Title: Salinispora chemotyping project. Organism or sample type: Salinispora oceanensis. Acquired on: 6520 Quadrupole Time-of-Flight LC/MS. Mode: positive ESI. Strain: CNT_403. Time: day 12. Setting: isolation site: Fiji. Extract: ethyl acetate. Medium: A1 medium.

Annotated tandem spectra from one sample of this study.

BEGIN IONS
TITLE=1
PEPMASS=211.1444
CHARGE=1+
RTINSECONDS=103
138.1282 26 C9H16N+ (loss of C2H3NO2)
153.0656 100 C7H9N2O2+ (loss of C4H10)
153.1244 7
153.1689 8
END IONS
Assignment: C11H19N2O2+; most likely C11H18N2O2 as [M+H]+. No structure assigned.
Ranked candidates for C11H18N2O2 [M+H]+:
- Cyclo(proline-leucine), CC(C)CC1NC(=O)C2CCCN2C1=O (0.30)
- none of these (0.70)

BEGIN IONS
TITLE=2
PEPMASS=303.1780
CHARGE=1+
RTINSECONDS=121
165.0548 3
165.0881 100 C6H9N6+
166.0921 11
195.0999 21 C9H13N3O2+•
196.0946 3
240.0828 3
END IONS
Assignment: Composition C11H23N6O4+; not identified further.

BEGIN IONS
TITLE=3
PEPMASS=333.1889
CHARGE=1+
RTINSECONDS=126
163.0722 100
164.0703 4
165.0884 14 C6H9N6+
177.0887 11 C7H9N6+
195.1023 10
207.0989 3
225.1125 10
239.1239 8 C9H15N6O2+ (loss of C3H10O3)
END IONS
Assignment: C12H25N6O5+; most likely C12H24N6O5 as [M+H]+. No structure assigned.
Ranked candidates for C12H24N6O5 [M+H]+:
- COCN(COC)c1nc(NCO)nc(N(COC)COC)n1 (0.47)
- COCNc1nc(N(CO)COC)nc(N(COC)COC)n1 (0.30)
- none of these (0.23)

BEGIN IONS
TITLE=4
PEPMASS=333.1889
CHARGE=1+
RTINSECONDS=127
163.0729 30 C6H7N6+
165.0876 4
195.0986 19 C6H15N2O5+
196.0997 6
209.1098 9
225.1100 100 C10H15N3O3+•
226.1129 9
239.1250 19 C9H15N6O2+ (loss of C3H10O3)
271.1505 12 C10H19N6O3+ (loss of C2H6O2)
301.1607 27 C11H21N6O4+ (loss of CH4O)
END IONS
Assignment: C12H25N6O5+; most likely C12H24N6O5 as [M+H]+. No structure assigned.
Ranked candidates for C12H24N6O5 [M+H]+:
- COCN(COC)c1nc(NCO)nc(N(COC)COC)n1 (0.47)
- COCNc1nc(N(CO)COC)nc(N(COC)COC)n1 (0.30)
- none of these (0.23)

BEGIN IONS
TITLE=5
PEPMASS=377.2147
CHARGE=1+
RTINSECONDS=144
163.0726 51 C6H7N6+
164.0683 4
177.0886 100 C7H9N6+
178.0915 4
207.0988 80 C8H11N6O+
208.1020 8
239.1244 12 C8H19N2O6+
283.1509 8 C11H19N6O3+ (loss of C3H10O3)
END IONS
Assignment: Level 2: C14H28N6O6 | [M+H]+ | COCN(CO)c1nc(N(COC)COC)nc(N(COC)COC)n1

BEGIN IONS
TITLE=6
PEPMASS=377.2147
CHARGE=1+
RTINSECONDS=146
123.0662 4
163.0723 64 C6H7N6+
164.0755 14
165.0880 6
177.0884 100 C7H9N6+
178.0927 7
207.0965 61 C7H15N2O5+
207.1407 3
208.0984 9
239.1250 20 C8H19N2O6+
253.1419 11 C12H19N3O3+•
256.1411 5
269.1370 4
283.1475 11
END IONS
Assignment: [M+H]+ of C14H28N6O6; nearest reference COCN(CO)c1nc(N(COC)COC)nc(N(COC)COC)n1, or a close isomer.

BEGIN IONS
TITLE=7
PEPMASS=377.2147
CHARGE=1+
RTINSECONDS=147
163.0724 55 C6H7N6+
164.0744 7
177.0335 10
177.0879 83
178.0934 3
207.0997 100
208.1046 10
209.1153 18
239.1256 18
285.1591 4
END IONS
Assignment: C14H28N6O6, [M+H]+: COCN(CO)c1nc(N(COC)COC)nc(N(COC)COC)n1 or an isomer (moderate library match).

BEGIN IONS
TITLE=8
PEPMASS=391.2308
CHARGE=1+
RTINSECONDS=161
177.0883 99 C7H9N6+
178.0900 6
207.0995 100 C8H11N6O+
208.0969 5 C11H14NO3+
283.1532 30 C13H21N3O4+•
END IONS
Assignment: Hexa(methoxymethyl)melamine, COCN(COC)c1nc(N(COC)COC)nc(N(COC)COC)n1; C15H30N6O6, [M+H]+. No standard was run. Class: Organonitrogen compounds.
Ranked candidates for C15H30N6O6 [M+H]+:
- Hexa(methoxymethyl)melamine, COCN(COC)c1nc(N(COC)COC)nc(N(COC)COC)n1 (0.92)
- none of these (0.08)

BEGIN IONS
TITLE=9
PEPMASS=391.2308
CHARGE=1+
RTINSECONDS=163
177.0878 19
207.0268 4
207.0986 100
207.1398 6
208.0987 8
253.1414 6
283.1515 100 C13H21N3O4+•
284.1533 8
359.2038 24 C14H27N6O5+ (loss of CH4O)
END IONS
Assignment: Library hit: Hexa(methoxymethyl)melamine; C15H30N6O6; [M+H]+; COCN(COC)c1nc(N(COC)COC)nc(N(COC)COC)n1. Compound class: Organic nitrogen compounds / Organonitrogen compounds.

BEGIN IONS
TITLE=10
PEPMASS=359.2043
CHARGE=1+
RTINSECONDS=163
177.0878 64
207.0977 100 C7H15N2O5+
208.0953 11
253.1368 8
283.1172 4
283.1511 30 C11H19N6O3+ (loss of C3H8O2)
284.1547 4
END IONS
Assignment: Composition C14H27N6O5+; not identified further. Class: Organonitrogen compounds.
Ranked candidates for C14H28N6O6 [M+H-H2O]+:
- COCN(CO)c1nc(N(COC)COC)nc(N(COC)COC)n1 (0.30)
- none of these (0.70)

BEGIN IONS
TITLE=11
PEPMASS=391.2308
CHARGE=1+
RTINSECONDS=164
177.0890 24 C7H9N6+
207.0990 99 C8H11N6O+
208.1005 6
253.1397 3 C9H21N2O6+
283.1516 100 C13H21N3O4+•
283.2140 4
284.1525 7
359.2042 17 C14H27N6O5+ (loss of CH4O)
END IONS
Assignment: [M+H]+ of Hexa(methoxymethyl)melamine (C15H30N6O6); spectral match. COCN(COC)c1nc(N(COC)COC)nc(N(COC)COC)n1

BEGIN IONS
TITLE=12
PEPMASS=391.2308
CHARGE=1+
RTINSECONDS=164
177.0883 100 C7H9N6+
207.0991 88 C8H11N6O+
208.1015 11
253.1384 6 C9H21N2O6+
283.1496 16
END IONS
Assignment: [M+H]+ of Hexa(methoxymethyl)melamine (C15H30N6O6); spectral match. COCN(COC)c1nc(N(COC)COC)nc(N(COC)COC)n1

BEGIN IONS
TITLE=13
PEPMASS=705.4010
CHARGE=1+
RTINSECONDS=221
177.0838 7 C7H11F2N2O+
193.0516 4
207.7903 4
283.1517 12 C16H21F2O2+
359.2032 33 C20H25F2N4+
673.3740 100 C43H47F2N4O+ (loss of CH4O)
673.4988 4
673.5722 4
674.3757 9
END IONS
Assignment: Level 4: C44H50F2N4O2 | [M+H]+.

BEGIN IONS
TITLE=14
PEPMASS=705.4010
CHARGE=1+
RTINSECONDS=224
177.0890 38 C9H11N3O+•
207.0972 32 C13H13F2+
207.1713 5
208.1026 15
208.1145 5 C9H16F2NO2+
283.1499 100
283.1943 7
283.2473 4 C15H31N4O+
284.1572 20
284.1758 11
285.1582 5
357.2416 5
359.2021 48
359.3477 7
359.3921 10
360.2010 13
361.2055 8
444.8649 4
END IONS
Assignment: Ion C44H51F2N4O2+; neutral C44H50F2N4O2, RDBE 21; structure open.

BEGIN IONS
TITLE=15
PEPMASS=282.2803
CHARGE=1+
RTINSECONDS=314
100.0728 16
107.0824 73
109.1003 84 C8H13+
113.0931 22
123.1162 100 C9H15+
125.0958 93 C8H13O+
125.1330 40 C9H17+
126.1380 27
128.1106 16
135.1209 38
149.1329 67 C11H17+
150.1355 14
153.1277 69 C10H17O+
209.1896 37 C14H25O+ (loss of C4H11N)
240.2713 27
254.2867 25
265.2494 49
282.2781 38 precursor
END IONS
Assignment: Composition C18H36NO+; not identified further.

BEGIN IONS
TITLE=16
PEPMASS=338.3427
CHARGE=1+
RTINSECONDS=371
100.0785 16
107.0878 17
109.1004 51 C8H13+
114.0923 100 C6H12NO+
125.0964 18 C8H13O+
135.1168 46 C10H15+
142.1231 28 C8H16NO+
156.1381 38 C9H18NO+
163.1450 41
170.1532 19 C10H20NO+
191.1773 21
212.2011 30 C13H26NO+
212.2151 22
212.2403 9
252.8091 12
303.2958 18
321.3115 16
338.3416 50 precursor
END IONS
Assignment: Composition C22H44NO+; not identified further.
Ranked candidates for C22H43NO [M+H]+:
- N-butyloctadec-9-enamide, CCCCCCCCC=CCCCCCCCC(=O)NCCCC (0.13)
- N-pentylheptadec-9-enamide, CCCCCCCC=CCCCCCCCC(=O)NCCCCC (0.11)
- none of these (0.76)
